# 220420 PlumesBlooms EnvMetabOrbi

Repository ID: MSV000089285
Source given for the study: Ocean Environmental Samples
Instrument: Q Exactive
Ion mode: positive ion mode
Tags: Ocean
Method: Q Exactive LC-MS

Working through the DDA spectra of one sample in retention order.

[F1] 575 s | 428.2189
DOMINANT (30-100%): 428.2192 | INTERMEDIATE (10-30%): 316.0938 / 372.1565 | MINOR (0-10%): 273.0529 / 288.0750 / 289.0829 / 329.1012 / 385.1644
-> Unknown.

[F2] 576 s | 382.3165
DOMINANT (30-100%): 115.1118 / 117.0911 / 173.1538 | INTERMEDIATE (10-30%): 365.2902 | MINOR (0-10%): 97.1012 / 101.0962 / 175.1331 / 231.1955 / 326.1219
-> Ion C19H44NO6+, likely [M+NH4]+ of C19H40O6; structure open. Class: Organooxygen compounds. Estimated probability 0.98.
Ranked candidates for C19H40O6 [M+NH4]+: 5,8,11,14-tetramethyl-4,7,10,13,16-pentaoxaicosan-2-ol, CCCCOCC(C)OCC(C)OCC(C)OCC(C)OCC(C)O 47%; CCCCOC(C)COC(C)COC(C)COC(C)COC(C)CO 11%; CC(C)COC(C)COC(C)COC(C)COC(C)COC(C)CO 9%; other 33%
Peak formulas, by exact mass: 365.2902 C19H41O6+ loss of NH3; 175.1331 C9H19O3+; 173.1538 C10H21O2+; 117.0911 C6H13O2+; 115.1118 C7H15O+; 101.0962 C6H13O+; 97.1012 C7H13+

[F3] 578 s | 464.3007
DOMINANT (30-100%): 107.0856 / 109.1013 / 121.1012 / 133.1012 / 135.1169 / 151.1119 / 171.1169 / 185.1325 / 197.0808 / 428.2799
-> Ion formula C26H42NO6+; adduct and structure open. Estimated probability 1.00.
Peak formulas, by exact mass: 428.2799 C26H38NO4+ loss of 2 H2O; 197.0808 C10H13O4+; 185.1325 C14H17+; 171.1169 C13H15+; 151.1119 C10H15O+; 135.1169 C10H15+; 133.1012 C10H13+; 121.1012 C9H13+; 109.1013 C8H13+; 107.0856 C8H11+

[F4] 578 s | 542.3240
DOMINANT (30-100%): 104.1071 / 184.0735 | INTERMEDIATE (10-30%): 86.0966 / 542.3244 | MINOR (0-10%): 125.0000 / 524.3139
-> Level 3: LPC 20:5 | C28H48NO7P | [M+H]+.
Peak formulas, by exact mass: 542.3244 precursor; 524.3139 C28H47NO6P+ loss of H2O; 184.0735 C5H15NO4P+; 125.0000 C2H6O4P+; 104.1071 C5H14NO+; 86.0966 C5H12N+

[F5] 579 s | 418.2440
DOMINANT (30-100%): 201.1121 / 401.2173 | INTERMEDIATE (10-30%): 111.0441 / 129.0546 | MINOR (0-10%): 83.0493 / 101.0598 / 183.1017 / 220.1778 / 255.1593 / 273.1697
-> Ion formula C20H36NO8+; adduct and structure open. Class: Carboxylic acids and derivatives. Estimated probability 1.00.
Peak formulas, by exact mass: 401.2173 C20H33O8+ loss of NH3; 273.1697 C14H25O5+ loss of C6H11NO3; 255.1593 C14H23O4+ loss of C6H13NO4; 201.1121 C10H17O4+; 183.1017 C10H15O3+; 129.0546 C6H9O3+; 111.0441 C6H7O2+; 101.0598 C5H9O2+; 83.0493 C5H7O+

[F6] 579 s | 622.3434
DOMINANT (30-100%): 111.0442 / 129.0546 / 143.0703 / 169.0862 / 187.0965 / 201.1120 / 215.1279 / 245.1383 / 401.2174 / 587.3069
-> Ion C29H52NO13+, likely [M+NH4]+ of C29H48O13; structure open. Estimated probability 0.97.
Peak formulas, by exact mass: 587.3069 C29H47O12+ loss of H2O + NH3; 401.2174 C20H33O8+; 245.1383 C12H21O5+; 215.1279 C11H19O4+; 201.1120 C10H17O4+; 187.0965 C9H15O4+; 169.0862 C9H13O3+; 143.0703 C7H11O3+; 129.0546 C6H9O3+; 111.0442 C6H7O2+

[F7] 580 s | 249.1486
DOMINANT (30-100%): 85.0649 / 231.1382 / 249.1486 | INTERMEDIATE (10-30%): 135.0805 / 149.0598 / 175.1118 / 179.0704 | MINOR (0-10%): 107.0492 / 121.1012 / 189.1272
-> Ion C15H21O3+, likely [M+H]+ of C15H20O3; structure open. Estimated probability 0.90.
Peak formulas, by exact mass: 249.1486 precursor; 231.1382 C15H19O2+ loss of H2O; 189.1272 C13H17O+ loss of C2H4O2; 179.0704 C10H11O3+ loss of C5H10; 175.1118 C12H15O+ loss of C3H6O2; 149.0598 C9H9O2+ loss of C6H12O; 135.0805 C9H11O+ loss of C6H10O2; 121.1012 C9H13+ loss of C6H8O3; 107.0492 C7H7O+ loss of C8H14O2; 85.0649 C5H9O+ loss of C10H12O2

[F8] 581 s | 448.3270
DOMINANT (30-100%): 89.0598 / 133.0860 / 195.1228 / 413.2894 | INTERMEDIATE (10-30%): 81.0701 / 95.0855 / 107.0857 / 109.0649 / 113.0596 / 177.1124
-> Tentative composition C23H46NO7+. Estimated probability 0.81.
Peak formulas, by exact mass: 413.2894 C23H41O6+ loss of H2O + NH3; 195.1228 C8H19O5+; 177.1124 C8H17O4+; 133.0860 C6H13O3+; 113.0596 C6H9O2+; 109.0649 C7H9O+; 107.0857 C8H11+; 95.0855 C7H11+; 89.0598 C4H9O2+; 81.0701 C6H9+

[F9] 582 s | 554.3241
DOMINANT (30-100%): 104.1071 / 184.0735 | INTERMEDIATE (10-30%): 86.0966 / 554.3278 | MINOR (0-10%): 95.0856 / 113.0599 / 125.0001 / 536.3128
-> Lipid: LPC 21:6 (C29H48NO7P, [M+H]+).
Peak formulas, by exact mass: 554.3278 precursor; 536.3128 C29H47NO6P+ loss of H2O; 184.0735 C5H15NO4P+; 125.0001 C2H6O4P+; 113.0599 C6H9O2+; 104.1071 C5H14NO+; 95.0856 C7H11+; 86.0966 C5H12N+

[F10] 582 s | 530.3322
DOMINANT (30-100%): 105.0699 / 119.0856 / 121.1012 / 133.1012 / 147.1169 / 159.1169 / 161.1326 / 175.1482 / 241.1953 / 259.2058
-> Ion formula C27H48NO9+; adduct and structure open. Estimated probability 0.97.
Peak formulas, by exact mass: 259.2058 C18H27O+; 241.1953 C18H25+; 175.1482 C13H19+; 161.1326 C12H17+; 159.1169 C12H15+; 147.1169 C11H15+; 133.1012 C10H13+; 121.1012 C9H13+; 119.0856 C9H11+; 105.0699 C8H9+

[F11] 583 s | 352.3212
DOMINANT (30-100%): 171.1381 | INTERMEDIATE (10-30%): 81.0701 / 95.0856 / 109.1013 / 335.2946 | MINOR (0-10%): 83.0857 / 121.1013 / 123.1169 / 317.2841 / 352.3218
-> Ion formula C22H42NO2+; adduct and structure open. Estimated probability 1.00.
Peak formulas, by exact mass: 352.3218 precursor; 335.2946 C22H39O2+ loss of NH3; 317.2841 C22H37O+ loss of H2O + NH3; 171.1381 C10H19O2+ loss of C12H23N; 123.1169 C9H15+; 121.1013 C9H13+; 109.1013 C8H13+; 95.0856 C7H11+; 83.0857 C6H11+; 81.0701 C6H9+

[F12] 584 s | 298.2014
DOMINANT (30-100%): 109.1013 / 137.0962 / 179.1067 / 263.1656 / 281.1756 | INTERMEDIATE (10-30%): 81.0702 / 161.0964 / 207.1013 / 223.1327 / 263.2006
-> Ion formula C16H28NO4+; adduct and structure open. Estimated probability 1.00.
Peak formulas, by exact mass: 281.1756 C16H25O4+ loss of NH3; 223.1327 C13H19O3+ loss of C3H9NO; 179.1067 C11H15O2+ loss of C5H13NO2; 161.0964 C11H13O+ loss of C5H15NO3; 137.0962 C9H13O+ loss of C7H15NO3; 109.1013 C8H13+ loss of C8H15NO4; 81.0702 C6H9+

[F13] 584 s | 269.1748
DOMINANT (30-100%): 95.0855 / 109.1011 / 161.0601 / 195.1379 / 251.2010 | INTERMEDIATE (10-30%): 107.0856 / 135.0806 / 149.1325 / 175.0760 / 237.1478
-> Ion formula C15H25O4+; adduct and structure open. Estimated probability 0.99.
Peak formulas, by exact mass: 237.1478 C14H21O3+ loss of CH4O; 195.1379 C12H19O2+ loss of C3H6O2; 149.1325 C11H17+ loss of C4H8O4; 135.0806 C9H11O+ loss of C6H14O3; 109.1011 C8H13+ loss of C7H12O4; 107.0856 C8H11+ loss of C7H14O4; 95.0855 C7H11+ loss of C8H14O4

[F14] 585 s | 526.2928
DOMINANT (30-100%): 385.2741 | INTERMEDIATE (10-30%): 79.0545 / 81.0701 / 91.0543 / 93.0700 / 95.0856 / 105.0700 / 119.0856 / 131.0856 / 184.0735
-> Ion formula C27H45NO7P+; adduct and structure open. Class: Glycerophospholipids. Estimated probability 1.00.
Peak formulas, by exact mass: 385.2741 C25H37O3+ loss of C2H8NO4P; 184.0735 C5H15NO4P+; 131.0856 C10H11+; 119.0856 C9H11+; 105.0700 C8H9+; 95.0856 C7H11+; 93.0700 C7H9+; 91.0543 C7H7+; 81.0701 C6H9+; 79.0545 C6H7+

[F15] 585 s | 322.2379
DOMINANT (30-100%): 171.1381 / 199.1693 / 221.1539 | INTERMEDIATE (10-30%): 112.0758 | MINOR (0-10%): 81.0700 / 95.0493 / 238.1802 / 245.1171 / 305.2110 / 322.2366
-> Tentative composition C19H32NO3+. Estimated probability 0.80.
Peak formulas, by exact mass: 322.2366 precursor; 305.2110 C19H29O3+ loss of NH3; 238.1802 C14H24NO2+ loss of C5H8O; 221.1539 C14H21O2+ loss of C5H11NO; 199.1693 C12H23O2+ loss of C7H9NO; 171.1381 C10H19O2+ loss of C9H13NO; 95.0493 C6H7O+; 81.0700 C6H9+

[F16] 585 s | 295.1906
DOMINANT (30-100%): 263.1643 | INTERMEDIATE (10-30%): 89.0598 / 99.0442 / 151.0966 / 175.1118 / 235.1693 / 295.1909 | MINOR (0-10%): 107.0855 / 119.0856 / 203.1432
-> Ion formula C17H27O4+; adduct and structure open. Estimated probability 1.00.
Peak formulas, by exact mass: 295.1909 precursor; 263.1643 C16H23O3+ loss of CH4O; 235.1693 C15H23O2+ loss of C2H4O2; 203.1432 C14H19O+ loss of C3H8O3; 175.1118 C12H15O+ loss of C5H12O3; 151.0966 C6H15O4+ loss of C11H12; 119.0856 C9H11+ loss of C8H16O4; 107.0855 C8H11+ loss of C9H16O4; 99.0442 C5H7O2+ loss of C12H20O2

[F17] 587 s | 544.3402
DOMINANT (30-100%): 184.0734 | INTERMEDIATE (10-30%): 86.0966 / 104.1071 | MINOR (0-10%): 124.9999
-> lysophosphatidylcholine; LPC 20:4; C28H50NO7P; [M+H]+. Double-bond position and branching are not determined.
Peak formulas, by exact mass: 184.0734 C5H15NO4P+; 124.9999 C2H6O4P+; 104.1071 C5H14NO+; 86.0966 C5H12N+

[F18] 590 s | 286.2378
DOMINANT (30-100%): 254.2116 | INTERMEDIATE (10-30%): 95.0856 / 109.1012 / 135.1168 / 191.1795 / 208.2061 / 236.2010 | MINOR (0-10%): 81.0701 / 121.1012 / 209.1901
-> Ion formula C16H32NO3+; adduct and structure open. Estimated probability 1.00.
Peak formulas, by exact mass: 254.2116 C15H28NO2+ loss of CH4O; 236.2010 C15H26NO+ loss of CH6O2; 209.1901 C14H25O+ loss of C2H7NO2; 208.2061 C14H26N+ loss of C2H6O3; 191.1795 C14H23+ loss of C2H9NO3; 135.1168 C10H15+ loss of C6H17NO3; 121.1012 C9H13+ loss of C7H19NO3; 109.1012 C8H13+ loss of C8H19NO3; 95.0856 C7H11+ loss of C9H21NO3; 81.0701 C6H9+

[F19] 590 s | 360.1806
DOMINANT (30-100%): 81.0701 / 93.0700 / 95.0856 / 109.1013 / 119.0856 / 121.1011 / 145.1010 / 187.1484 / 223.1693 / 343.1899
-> Ion formula C20H26NO5+; adduct and structure open. Estimated probability 0.91.
Peak formulas, by exact mass: 223.1693 C14H23O2+ loss of C6H3NO3; 187.1484 C14H19+ loss of C6H7NO5; 145.1010 C11H13+; 121.1011 C9H13+; 119.0856 C9H11+; 109.1013 C8H13+; 95.0856 C7H11+; 93.0700 C7H9+; 81.0701 C6H9+

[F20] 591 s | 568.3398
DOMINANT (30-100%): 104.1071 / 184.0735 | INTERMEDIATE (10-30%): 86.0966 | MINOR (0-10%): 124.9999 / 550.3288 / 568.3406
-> Fragments are those of a lysophosphatidylcholine. Mass fits LPC 22:6, C30H50NO7P, as [M+H]+. The chain is known only by its carbons and double bonds.
Peak formulas, by exact mass: 568.3406 precursor; 550.3288 C30H49NO6P+ loss of H2O; 184.0735 C5H15NO4P+; 124.9999 C2H6O4P+; 104.1071 C5H14NO+; 86.0966 C5H12N+
